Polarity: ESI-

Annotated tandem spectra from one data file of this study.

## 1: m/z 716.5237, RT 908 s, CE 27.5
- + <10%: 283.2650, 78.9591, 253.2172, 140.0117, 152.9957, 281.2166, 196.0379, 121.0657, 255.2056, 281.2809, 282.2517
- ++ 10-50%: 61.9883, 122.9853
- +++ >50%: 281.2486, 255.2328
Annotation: Lipid: PE 16:0_18:1 (C39H76NO8P, [M-H]-).
Annotated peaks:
- 283.2650: C18H35O2-
- 281.2486: C18H33O2-
- 253.2172: C16H29O2-
- 122.9853: C2H4O4P-
- 78.9591: O3P-

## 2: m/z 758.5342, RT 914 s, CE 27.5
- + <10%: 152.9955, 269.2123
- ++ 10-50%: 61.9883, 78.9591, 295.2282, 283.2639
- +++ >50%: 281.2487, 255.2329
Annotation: Ion formula C41H77NO9P-; adduct and structure open. Likely class: Glycerophospholipids. (p = 0.92).
Annotated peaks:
- 295.2282: C18H31O3-
- 283.2639: C18H35O2-
- 281.2487: C18H33O2-
- 269.2123: C16H29O3-
- 78.9591: O3P-

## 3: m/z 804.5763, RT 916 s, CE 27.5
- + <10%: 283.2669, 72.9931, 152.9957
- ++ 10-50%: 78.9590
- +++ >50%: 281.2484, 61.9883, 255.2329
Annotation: Ion formula C43H83NO10P-; adduct and structure open. Likely class: Glycerophospholipids. (p = 0.98).
Annotated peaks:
- 281.2484: C18H33O2-
- 78.9590: O3P-
- 72.9931: C2HO3-

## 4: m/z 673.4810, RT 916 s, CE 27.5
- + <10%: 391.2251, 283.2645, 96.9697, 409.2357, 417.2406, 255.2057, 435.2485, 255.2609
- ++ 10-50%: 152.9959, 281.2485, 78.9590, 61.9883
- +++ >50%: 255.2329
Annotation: Fragments are those of a phosphatidic acid. Mass fits PA 16:0_18:1, C37H71O8P, as [M-H]-.
Annotated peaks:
- 391.2251: C19H36O6P-
- 283.2645: C18H35O2-
- 281.2485: C18H33O2-
- 78.9590: O3P-

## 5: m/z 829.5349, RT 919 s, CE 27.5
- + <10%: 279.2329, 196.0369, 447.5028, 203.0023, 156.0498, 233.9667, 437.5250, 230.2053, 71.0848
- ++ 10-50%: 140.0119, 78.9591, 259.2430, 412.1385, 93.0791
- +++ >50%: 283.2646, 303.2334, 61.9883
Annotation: Unassigned.

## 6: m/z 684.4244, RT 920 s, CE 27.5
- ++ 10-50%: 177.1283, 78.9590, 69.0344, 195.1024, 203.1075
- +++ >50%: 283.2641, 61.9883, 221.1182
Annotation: Formula only (level 4): ion C36H63NO9P-; adduct uncertain.
Annotated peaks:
- 283.2641: C18H35O2-
- 221.1182: C13H17O3-
- 203.1075: C13H15O2-
- 195.1024: C11H15O3-
- 177.1283: C12H17O-
- 78.9590: O3P-
- 69.0344: C4H5O-

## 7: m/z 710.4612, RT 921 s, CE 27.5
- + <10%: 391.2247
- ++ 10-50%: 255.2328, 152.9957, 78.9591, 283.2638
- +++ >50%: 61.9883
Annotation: Formula only (level 4): ion C35H69NO11P-; adduct uncertain.
Annotated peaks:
- 391.2247: C19H36O6P-
- 283.2638: C18H35O2-
- 78.9591: O3P-

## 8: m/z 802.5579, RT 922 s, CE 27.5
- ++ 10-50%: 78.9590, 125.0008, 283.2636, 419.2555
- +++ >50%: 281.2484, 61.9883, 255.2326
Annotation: Not annotated.

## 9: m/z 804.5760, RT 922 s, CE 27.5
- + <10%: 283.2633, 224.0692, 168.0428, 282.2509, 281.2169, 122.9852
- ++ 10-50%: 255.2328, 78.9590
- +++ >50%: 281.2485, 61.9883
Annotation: Ion formula C43H83NO10P-; adduct and structure open. Likely class: Glycerophospholipids. (p = 0.98).
Annotated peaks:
- 283.2633: C18H35O2-
- 281.2485: C18H33O2-
- 78.9590: O3P-

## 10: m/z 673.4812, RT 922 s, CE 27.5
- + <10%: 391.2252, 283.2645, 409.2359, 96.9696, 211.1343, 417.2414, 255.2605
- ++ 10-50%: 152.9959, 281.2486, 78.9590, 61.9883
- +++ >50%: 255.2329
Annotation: Head-group and chain ions give phosphatidic acid: PA 16:0_18:1, C37H71O8P, [M-H]-.
Annotated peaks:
- 409.2359: C19H38O7P-
- 391.2252: C19H36O6P-
- 283.2645: C18H35O2-
- 281.2486: C18H33O2-
- 78.9590: O3P-

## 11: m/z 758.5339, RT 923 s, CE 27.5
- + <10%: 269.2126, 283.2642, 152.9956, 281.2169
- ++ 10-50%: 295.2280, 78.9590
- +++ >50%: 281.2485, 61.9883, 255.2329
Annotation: Ion formula C41H77NO9P-; adduct and structure open. (p = 0.92).
Annotated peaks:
- 295.2280: C18H31O3-
- 283.2642: C18H35O2-
- 281.2485: C18H33O2-
- 269.2126: C16H29O3-
- 78.9590: O3P-

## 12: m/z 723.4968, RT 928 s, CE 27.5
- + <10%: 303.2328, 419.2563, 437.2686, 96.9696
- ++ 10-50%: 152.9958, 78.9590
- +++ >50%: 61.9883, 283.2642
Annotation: Head-group and chain ions give phosphatidic acid: PA 18:0_20:4, C41H73O8P, [M-H]-. Double-bond positions are not determined.
Annotated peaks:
- 419.2563: C21H40O6P-
- 303.2328: C20H31O2-
- 283.2642: C18H35O2-
- 78.9590: O3P-

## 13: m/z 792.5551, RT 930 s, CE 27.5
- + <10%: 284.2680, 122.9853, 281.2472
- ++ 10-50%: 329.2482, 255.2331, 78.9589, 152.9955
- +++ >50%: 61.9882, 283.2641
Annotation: Ion formula C45H79NO8P-; adduct and structure open. Likely class: Glycerophospholipids. (p = 0.92).
Annotated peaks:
- 329.2482: C22H33O2-
- 283.2641: C18H35O2-
- 122.9853: C2H4O4P-
- 78.9589: O3P-

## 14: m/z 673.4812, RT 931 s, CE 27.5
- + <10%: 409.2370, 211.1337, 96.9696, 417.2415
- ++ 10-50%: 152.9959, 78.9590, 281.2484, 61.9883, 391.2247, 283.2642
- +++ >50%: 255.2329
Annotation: Level 3: PA 16:0_18:1 | C37H71O8P | [M-H]-.
Annotated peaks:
- 409.2370: C19H38O7P-
- 391.2247: C19H36O6P-
- 283.2642: C18H35O2-
- 281.2484: C18H33O2-
- 211.1337: C12H19O3-
- 78.9590: O3P-

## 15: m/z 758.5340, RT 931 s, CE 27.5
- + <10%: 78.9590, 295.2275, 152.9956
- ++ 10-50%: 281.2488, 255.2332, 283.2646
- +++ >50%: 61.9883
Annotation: Ion formula C41H77NO9P-; adduct and structure open. Likely class: Glycerophospholipids. (p = 0.92).
Annotated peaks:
- 295.2275: C18H31O3-
- 283.2646: C18H35O2-
- 281.2488: C18H33O2-
- 78.9590: O3P-

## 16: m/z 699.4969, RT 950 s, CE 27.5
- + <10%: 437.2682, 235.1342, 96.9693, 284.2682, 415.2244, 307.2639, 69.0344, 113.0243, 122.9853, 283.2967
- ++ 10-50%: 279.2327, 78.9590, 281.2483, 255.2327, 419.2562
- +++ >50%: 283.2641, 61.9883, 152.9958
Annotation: Level 3: PA 36:2 | C39H73O8P | [M-H]-.
Annotated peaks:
- 437.2682: C21H42O7P-
- 419.2562: C21H40O6P-
- 283.2641: C18H35O2-
- 281.2483: C18H33O2-
- 279.2327: C18H31O2-
- 235.1342: C14H19O3-
- 78.9590: O3P-

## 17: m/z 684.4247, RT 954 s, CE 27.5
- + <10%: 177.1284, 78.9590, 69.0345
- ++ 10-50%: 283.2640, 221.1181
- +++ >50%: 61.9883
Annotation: Precursor ion composition C36H63NO9P-; no structure assigned.
Annotated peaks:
- 283.2640: C18H35O2-
- 221.1181: C13H17O3-
- 177.1284: C12H17O-
- 78.9590: O3P-
- 69.0345: C4H5O-

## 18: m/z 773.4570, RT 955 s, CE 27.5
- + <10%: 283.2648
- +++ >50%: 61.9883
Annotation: Unknown.

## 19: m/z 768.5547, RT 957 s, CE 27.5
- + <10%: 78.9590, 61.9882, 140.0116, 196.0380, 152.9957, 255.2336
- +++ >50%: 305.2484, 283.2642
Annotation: PE 18:0_20:3, C43H80NO8P, [M-H]-; phosphatidylethanolamine by its class-specific fragments.
Annotated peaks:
- 305.2484: C20H33O2-
- 283.2642: C18H35O2-
- 196.0380: C5H11NO5P-
- 140.0116: C2H7NO4P-
- 78.9590: O3P-

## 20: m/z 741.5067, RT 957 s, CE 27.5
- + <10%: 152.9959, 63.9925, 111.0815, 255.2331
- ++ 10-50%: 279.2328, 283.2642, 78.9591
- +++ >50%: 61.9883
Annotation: No annotation.
